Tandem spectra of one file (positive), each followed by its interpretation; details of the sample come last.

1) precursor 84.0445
• 41.040|26
• 42.035|12
• 42.987|4
• 44.050|5
• 51.941|5
• 55.018|3
• 55.055|12
• 55.947|15
• 56.050|100 = C3H6N+ loss of CO
• 56.980|2
• 67.054|6
• 68.050|6
• 69.057|13
• 82.066|2
• 84.045|10 = C4H6NO+ precursor
Composition C4H6NO+; not identified further. Possibly formed in the source.

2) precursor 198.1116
• 41.040|17
• 43.056|14
• 68.051|12
• 70.065|21 = C4H8N+
• 82.065|12 = C5H8N+
• 84.045|37
• 85.029|19 = C4H5O2+
• 86.060|66 = C4H8NO+
• 87.044|25 = C4H7O2+
• 96.045|24 = C5H6NO+
• 112.038|13
• 112.077|14
• 114.056|100 = C5H8NO2+ loss of C5H8O
• 122.969|11
• 123.031|11 = C6H5NO2+•
• 124.112|26 = C8H14N+ loss of C2H2O3
• 142.051|23
• 152.107|27 = C9H14NO+ loss of CH2O2
Composition C10H16NO3+; not identified further.

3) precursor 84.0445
• 41.039|30 = C3H5+ loss of HNCO
• 42.035|2
• 44.013|8 = CH2NO+ loss of C3H4
• 54.938|5
• 55.019|3
• 55.055|13
• 55.934|4
• 56.050|100 = C3H6N+ loss of CO
• 56.943|10
• 56.966|3
• 57.070|7
• 67.055|7
• 68.050|18
• 82.064|4
• 84.044|20 = C4H6NO+ precursor
Composition C4H6NO+; not identified further.

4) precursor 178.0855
• 42.035|6 = C2H4N+
• 60.043|4
• 77.040|4
• 79.055|13
• 81.042|5
• 91.054|20 = C7H7+ loss of C3H5NO2
• 93.044|4
• 93.069|4
• 103.053|7
• 105.070|23 = C8H9+ loss of C2H3NO2
• 108.972|4
• 115.052|3
• 117.058|16 = C8H7N+•
• 119.048|6 = C8H7O+ loss of C2H5NO
• 120.080|20 = C8H10N+ loss of C2H2O2
• 130.065|49 = C9H8N+ loss of CH4O2
• 132.080|100 = C9H10N+ loss of CH2O2
• 136.076|13 = C8H10NO+ loss of C2H2O
Composition C10H12NO2+; not identified further.
Candidates for C10H11NO2 [M+H]+, with the chance of each: 1,2,3,4-Tetrahydroisoquinoline-3-carboxylic acid, O=C(O)C1Cc2ccccc2CN1, p=19%; none of these, p=81%

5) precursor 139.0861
• 51.023|4 = C4H3+ loss of C3H8N2O
• 54.034|4 = C3H4N+ loss of C4H7NO
• 55.018|4
• 55.054|4 = C4H7+ loss of C3H4N2O
• 56.966|4
• 68.049|11 = C4H6N+ loss of C3H5NO
• 82.935|4
• 83.049|9 = C5H7O+ loss of C2H4N2
• 93.044|4
• 94.051|3
• 95.060|30 = C5H7N2+ loss of C2H4O
• 96.069|100
• 97.075|4 = C5H9N2+ loss of C2H2O
• 97.933|3
• 120.953|4
• 121.075|5 = C7H9N2+ loss of H2O
• 124.063|12 = C6H8N2O+•
• 139.088|15 = C7H11N2O+ precursor
Composition C7H11N2O+; not identified further.

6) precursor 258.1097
• 45.033|4 = C2H5O+
• 56.050|3
• 58.066|13
• 60.082|7 = C3H10N+
• 86.097|16 = C5H12N+
• 104.107|100 = C5H14NO+
• 123.116|3
• 125.000|18 = C2H6O4P+
• 137.883|2
• 166.064|4
• 174.022|13
• 180.993|2
• 184.072|8 = C5H15NO4P+ loss of C3H6O2
• 241.013|2
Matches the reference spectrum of Glycero-3-phosphocholine. Formula C8H20NO6P, ion [M+H]+, structure C[N+](C)(C)CCOP(=O)([O-])OCC(O)CO. Compound class: Lipids and lipid-like molecules / Glycerophospholipids.

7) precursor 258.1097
• 57.070|2
• 60.081|6 = C3H10N+
• 86.097|16 = C5H12N+
• 98.984|2 = H4O4P+
• 104.107|100 = C5H14NO+
• 111.043|4
• 121.023|2
• 125.000|30 = C2H6O4P+
• 151.034|3
• 167.030|3
• 184.072|7 = C5H15NO4P+ loss of C3H6O2
[M+H]+ of Glycero-3-phosphocholine (C8H20NO6P); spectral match. C[N+](C)(C)CCOP(=O)([O-])OCC(O)CO. Class: Lipids and lipid-like molecules > Glycerophospholipids.

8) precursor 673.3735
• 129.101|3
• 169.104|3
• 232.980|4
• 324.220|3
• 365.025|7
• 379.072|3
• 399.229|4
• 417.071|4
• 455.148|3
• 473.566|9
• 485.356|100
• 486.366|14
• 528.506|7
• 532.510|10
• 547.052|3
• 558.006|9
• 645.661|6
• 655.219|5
Not annotated.

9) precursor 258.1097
• 60.056|3
• 70.066|2
• 86.096|15 = C5H12N+
• 98.984|3 = H4O4P+
• 104.107|100 = C5H14NO+
• 105.110|3
• 124.999|28 = C2H6O4P+
• 136.998|2
• 166.062|3 = C5H13NO3P+ loss of C3H8O3
• 184.072|15 = C5H15NO4P+ loss of C3H6O2
Glycero-3-phosphocholine, C8H20NO6P, [M+H]+, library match (level 2). SMILES C[N+](C)(C)CCOP(=O)([O-])OCC(O)CO. (Glycerophospholipids).

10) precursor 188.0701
• 73.065|17
• 77.040|15
• 90.046|12 = C7H6+•
• 94.029|9 = C5H4NO+ loss of C6H6O
• 96.983|26
• 99.059|16
• 115.052|11
• 115.963|10
• 118.065|100 = C8H8N+ loss of C3H2O2
• 127.054|14 = C10H7+ loss of CH3NO2
• 142.065|13 = C10H8N+ loss of CH2O2
• 143.071|68
• 144.081|51 = C10H10N+ loss of CO2
• 146.059|37 = C9H8NO+ loss of C2H2O
• 160.050|15
• 168.996|17
• 170.114|14
• 188.073|36
Composition C11H10NO2+; not identified further.

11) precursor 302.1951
• 57.034|5 = C3H5O+
• 81.071|19 = C6H9+
• 84.081|6 = C5H10N+
• 85.029|100 = C4H5O2+
• 95.086|30 = C7H11+
• 110.069|5
• 112.099|7
• 130.065|42 = C9H8N+
• 141.091|16 = C8H13O2+
• 159.092|7
• 165.869|5
• 185.072|8
• 188.069|16
• 199.017|6
• 225.114|5
• 239.080|4
• 243.074|5
• 302.194|6 = C15H28NO5+ precursor
[M+H]+ of CAR 8:1;O, C15H27NO5 (rule-based lipid annotation).

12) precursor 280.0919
• 70.066|14 = C4H8N+
• 81.069|9 = C6H9+
• 86.096|62 = C5H12N+
• 104.107|100 = C5H14NO+ choline
• 114.100|8
• 135.968|13
• 151.050|8
• 156.049|11
• 164.103|9
• 218.023|11
• 220.990|8
• 221.017|85 = C5H11NaO6P+ (piece *CCOP(=O)([O-])OCC(O)CO)
• 222.021|7
• 227.111|7
• 238.004|9
• 239.001|14
• 265.017|7
• 280.090|23 = C8H20NNaO6P+ precursor
C8H20NO6P, seen as [M+Na]+; assigned to Glycero-3-phosphocholine, C[N+](C)(C)CCOP(=O)([O-])OCC(O)CO. Likely class: Glycerophospholipids.
Candidates for C8H20NO6P [M+Na]+, with the chance of each: Glycero-3-phosphocholine, C[N+](C)(C)CCOP(=O)([O-])OCC(O)CO, p=91%; none of these, p=9%

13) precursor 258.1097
• 43.019|3
• 45.033|2 = C2H5O+
• 58.066|5
• 60.081|6 = C3H10N+
• 84.081|3
• 85.027|3
• 86.097|18 = C5H12N+
• 97.064|2
• 99.098|2
• 104.107|100 = C5H14NO+
• 118.050|2
• 124.999|17 = C2H6O4P+
• 152.054|3
• 155.971|3
• 166.061|2
• 184.074|12
• 196.141|3
• 258.108|3 = C8H21NO6P+ precursor
Level 2: Glycero-3-phosphocholine | C8H20NO6P | [M+H]+ | C[N+](C)(C)CCOP(=O)([O-])OCC(O)CO. Compound class: Lipids and lipid-like molecules / Glycerophospholipids.

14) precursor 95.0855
• 41.039|70 = C3H5+ loss of C4H6
• 42.035|10
• 43.017|4
• 45.980|33
• 51.023|16 = C4H3+ loss of C3H8
• 55.054|100 = C4H7+ loss of C3H4
• 60.988|2
• 62.983|23
• 67.053|49 = C5H7+ loss of C2H4
• 68.049|6
• 77.038|52
• 78.029|4
• 80.059|18
• 80.081|2
Composition C7H11+; not identified further.

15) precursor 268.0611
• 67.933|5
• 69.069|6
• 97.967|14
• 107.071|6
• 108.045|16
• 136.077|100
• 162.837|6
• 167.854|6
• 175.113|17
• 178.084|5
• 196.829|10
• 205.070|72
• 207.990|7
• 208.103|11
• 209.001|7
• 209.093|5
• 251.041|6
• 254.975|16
Unknown.

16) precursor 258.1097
• 46.064|3
• 55.018|6 = C3H3O+
• 60.081|12 = C3H10N+
• 70.065|3
• 85.028|100 = C4H5O2+
• 86.096|28 = C5H12N+
• 97.063|8
• 104.107|100 = C5H14NO+
• 115.075|6 = C6H11O2+
• 124.999|25 = C2H6O4P+
• 125.065|3
• 166.060|6
• 167.025|3
• 184.051|21
• 184.071|15
• 198.976|3
• 199.095|3
• 258.109|4 = C8H21NO6P+ precursor
Composition C8H21NO6P+; not identified further.

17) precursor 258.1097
• 58.066|4
• 60.081|21 = C3H10N+
• 84.959|3
• 85.029|44 = C4H5O2+
• 86.096|11 = C5H12N+
• 88.038|4
• 104.107|100 = C5H14NO+
• 125.000|32 = C2H6O4P+
• 129.102|5
• 130.104|5
• 144.098|6
• 166.062|9 = C5H13NO3P+ loss of C3H8O3
• 169.066|3
• 170.029|3
• 181.917|3
• 184.071|14
• 184.862|3
• 196.204|3
Composition C8H21NO6P+; not identified further.

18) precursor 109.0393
• 40.019|10 = C2H2N+ loss of C3H3NO
• 41.039|6 = C3H5+ loss of C2N2O
• 42.034|19 = C2H4N+ loss of C3HNO
• 53.039|8 = C4H5+ loss of CN2O
• 54.034|100 = C3H4N+ loss of C2HNO
• 55.043|4
• 65.039|7
• 67.029|5 = C3H3N2+ loss of C2H2O
• 67.054|2
• 68.013|4 = C3H2NO+ loss of C2H3N
• 69.033|4
• 81.045|33 = C4H5N2+ loss of CO
• 82.027|6
• 93.994|3
• 94.040|8
• 105.959|4
• 109.038|18
Composition C5H5N2O+; not identified further.

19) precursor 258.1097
• 45.034|3 = C2H5O+
• 49.945|3
• 60.081|3 = C3H10N+
• 67.936|5
• 86.098|24
• 96.935|3
• 101.940|5
• 104.107|100 = C5H14NO+
• 114.960|3
• 124.999|31 = C2H6O4P+
• 137.007|3
• 142.936|4
• 164.873|4
• 166.063|6 = C5H13NO3P+ loss of C3H8O3
• 184.073|9 = C5H15NO4P+ loss of C3H6O2
• 194.122|3
• 240.100|3
• 241.050|3
Putatively Glycero-3-phosphocholine (C8H20NO6P, [M+H]+): C[N+](C)(C)CCOP(=O)([O-])OCC(O)CO. (Lipids and lipid-like molecules / Glycerophospholipids).

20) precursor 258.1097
• 45.034|4 = C2H5O+
• 60.082|7
• 69.070|3
• 86.096|19 = C5H12N+
• 104.107|100 = C5H14NO+
• 109.101|4
• 111.043|3
• 120.077|2
• 125.000|17 = C2H6O4P+
• 132.076|4
• 148.078|3
• 166.062|9 = C5H13NO3P+ loss of C3H8O3
• 180.866|2
• 182.976|3
• 184.073|18 = C5H15NO4P+ loss of C3H6O2
• 213.069|3
• 216.907|3
• 258.109|4 = C8H21NO6P+ precursor
C8H20NO6P, seen as [M+H]+. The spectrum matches Glycero-3-phosphocholine, C[N+](C)(C)CCOP(=O)([O-])OCC(O)CO (MSI level 2). Compound class: Glycerophospholipids.

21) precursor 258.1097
• 43.019|3
• 54.034|2
• 57.071|3
• 60.081|6 = C3H10N+
• 84.958|4
• 85.029|10
• 86.096|23 = C5H12N+
• 93.975|3
• 97.064|2
• 104.107|100 = C5H14NO+
• 125.000|17 = C2H6O4P+
• 151.033|3
• 166.061|6
• 175.003|3
• 182.080|3
• 184.072|12 = C5H15NO4P+ loss of C3H6O2
• 184.858|3
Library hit: Glycero-3-phosphocholine; C8H20NO6P; [M+H]+; C[N+](C)(C)CCOP(=O)([O-])OCC(O)CO. (Lipids and lipid-like molecules > Glycerophospholipids).

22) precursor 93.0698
• 44.993|2
• 51.023|41 = C4H3+ loss of C3H6
• 52.031|4
• 60.986|6
• 62.982|4
• 65.039|10 = C5H5+ loss of C2H4
• 77.039|100 = C6H5+ loss of CH4
• 78.048|9
• 91.054|15
• 93.068|3
Composition C7H9+; not identified further.

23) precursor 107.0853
• 42.976|3
• 50.987|4
• 51.023|20 = C4H3+ loss of C4H8
• 52.032|10
• 53.039|10
• 62.983|4
• 65.039|12 = C5H5+ loss of C3H6
• 71.929|12
• 77.039|38 = C6H5+ loss of C2H6
• 78.041|8
• 79.054|17 = C6H7+ loss of C2H4
• 80.050|16
• 91.054|100 = C7H7+ loss of CH4
• 105.070|11
Composition C8H11+; not identified further.

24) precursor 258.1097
• 43.054|3
• 56.049|2
• 85.029|5
• 86.098|16
• 92.047|2
• 104.107|100 = C5H14NO+
• 124.999|24 = C2H6O4P+
• 135.114|2
• 158.004|2
• 160.006|3
• 164.871|3
• 166.062|6 = C5H13NO3P+ loss of C3H8O3
• 184.072|12 = C5H15NO4P+ loss of C3H6O2
• 198.107|2
• 199.090|3
• 240.058|2
Putatively Glycero-3-phosphocholine (C8H20NO6P, [M+H]+): C[N+](C)(C)CCOP(=O)([O-])OCC(O)CO. (Glycerophospholipids).

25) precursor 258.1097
• 51.941|4
• 60.082|14
• 71.065|5
• 85.029|5
• 86.095|11
• 104.107|100 = C5H14NO+
• 124.999|27 = C2H6O4P+
• 130.048|2
• 142.119|5
• 166.063|10 = C5H13NO3P+ loss of C3H8O3
• 168.077|3
• 184.073|12 = C5H15NO4P+ loss of C3H6O2
• 184.862|4
• 221.873|2
Level 2: Glycero-3-phosphocholine | C8H20NO6P | [M+H]+ | C[N+](C)(C)CCOP(=O)([O-])OCC(O)CO. Belongs to Glycerophospholipids.

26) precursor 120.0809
• 51.023|4
• 55.934|10
• 56.048|5
• 58.065|5
• 58.933|3
• 60.986|4
• 65.039|6 = C5H5+ loss of C3H5N
• 71.929|10
• 74.928|4
• 77.015|9
• 77.038|58 = C6H5+ loss of C2H5N
• 79.939|4
• 91.054|32 = C7H7+ loss of CH3N
• 92.032|3
• 92.048|7 = C6H6N+ loss of C2H4
• 93.070|5 = C7H9+ loss of HCN
• 103.054|100 = C8H7+ loss of NH3
• 120.079|13
Composition C8H10N+; not identified further.

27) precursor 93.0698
• 44.992|12
• 48.959|5
• 51.023|37 = C4H3+ loss of C3H6
• 53.038|8 = C4H5+ loss of C3H4
• 55.934|3
• 57.936|7
• 62.989|5
• 77.039|100 = C6H5+ loss of CH4
• 91.054|30
• 93.069|15 = C7H9+ precursor
Composition C7H9+; not identified further.

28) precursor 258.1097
• 43.055|3
• 60.082|9
• 70.046|3
• 85.027|3
• 86.096|14 = C5H12N+
• 95.051|3
• 98.982|3
• 104.107|100 = C5H14NO+
• 105.109|2
• 124.999|17
• 141.099|3
• 141.980|2
• 155.056|2
• 164.868|3
• 166.062|3 = C5H13NO3P+ loss of C3H8O3
• 184.070|3
• 196.980|2
• 211.996|2
Neutral formula C8H20NO6P ([M+H]+); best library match Glycero-3-phosphocholine, SMILES C[N+](C)(C)CCOP(=O)([O-])OCC(O)CO. (Lipids and lipid-like molecules > Glycerophospholipids).

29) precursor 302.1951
• 43.019|11 = C2H3O+
• 60.081|25 = C3H10N+
• 71.086|40 = C5H11+
• 81.071|12 = C6H9+
• 85.029|100 = C4H5O2+
• 95.085|14 = C7H11+
• 99.081|44 = C6H11O+
• 124.076|8
• 129.099|9
• 141.054|7 = C7H9O3+
• 141.090|9 = C8H13O2+
• 159.098|7
• 213.994|8
• 214.995|16
• 233.007|15
• 256.119|8
• 260.984|8
• 302.195|22 = C15H28NO5+ precursor
Fragments are those of a acylcarnitine. Mass fits CAR 8:1;O, C15H27NO5, as [M+H]+.

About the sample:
Sample origin: Homo sapiens
Instrument: 6545 Q-TOF LC/MS
Study: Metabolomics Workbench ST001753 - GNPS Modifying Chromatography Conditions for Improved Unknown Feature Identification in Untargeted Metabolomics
